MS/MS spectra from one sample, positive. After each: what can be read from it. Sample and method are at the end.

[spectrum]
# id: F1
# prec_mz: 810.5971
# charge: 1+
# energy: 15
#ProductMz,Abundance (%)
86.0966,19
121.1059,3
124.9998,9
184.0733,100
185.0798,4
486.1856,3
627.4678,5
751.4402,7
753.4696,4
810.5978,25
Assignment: Ion C46H85NO8P+, likely [M+H]+ of C46H84NO8P; structure open. Class: Glycerophospholipids. (p = 0.93). It comes off at 643 s.
Annotated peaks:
86.0966 = C5H12N+
124.9998 = C2H6O4P+
184.0733 = C5H15NO4P+
810.5978 = C46H85NO8P+ (precursor)

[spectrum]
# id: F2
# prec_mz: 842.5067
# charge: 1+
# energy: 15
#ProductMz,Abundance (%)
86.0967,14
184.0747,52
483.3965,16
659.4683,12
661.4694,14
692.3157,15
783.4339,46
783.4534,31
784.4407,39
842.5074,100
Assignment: [M+K]+ of PC 38:7, C46H78NO8P. Another ion of the same compound would help confirm this. (p = 0.93). It comes off at 719 s.
Annotated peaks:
86.0967 = C5H12N+
783.4339 = C43H69KO8P+
784.4407 = C43H70KO8P+•
842.5074 = C46H78KNO8P+ (precursor)

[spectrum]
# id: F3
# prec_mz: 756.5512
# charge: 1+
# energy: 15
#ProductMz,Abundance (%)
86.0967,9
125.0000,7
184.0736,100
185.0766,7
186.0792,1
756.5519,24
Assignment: Fragments are those of a phosphatidylcholine. Mass fits PC 34:3, C42H78NO8P, as [M+H]+. It comes off at 760 s.
Annotated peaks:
86.0967 = C5H12N+
125.0000 = C2H6O4P+
184.0736 = C5H15NO4P+
756.5519 = C42H79NO8P+ (precursor)

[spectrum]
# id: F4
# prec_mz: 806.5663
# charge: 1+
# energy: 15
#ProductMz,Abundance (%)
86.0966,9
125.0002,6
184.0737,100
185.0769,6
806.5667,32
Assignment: [M+H]+ of PC 38:6, C46H80NO8P. (p = 0.97). It comes off at 771 s.
Annotated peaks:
86.0966 = C5H12N+
125.0002 = C2H6O4P+
184.0737 = C5H15NO4P+
806.5667 = C46H81NO8P+ (precursor)

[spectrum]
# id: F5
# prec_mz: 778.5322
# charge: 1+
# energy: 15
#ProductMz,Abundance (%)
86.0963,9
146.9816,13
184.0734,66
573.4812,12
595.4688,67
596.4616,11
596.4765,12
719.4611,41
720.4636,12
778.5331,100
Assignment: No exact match. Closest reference: PC 34:1 ([M+Na]+ 782.5670), shifted by -4.0313 (-H4). So [M+Na]+ of C42H78NO8P. Treat the relationship as a lead only. It comes off at 801 s.
Annotated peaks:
146.9816 = C2H5NaO4P+
719.4611 = C39H69NaO8P+
778.5331 = C42H78NNaO8P+ (precursor)

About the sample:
Mass spectrometer: Waters SYNAPT G2-S
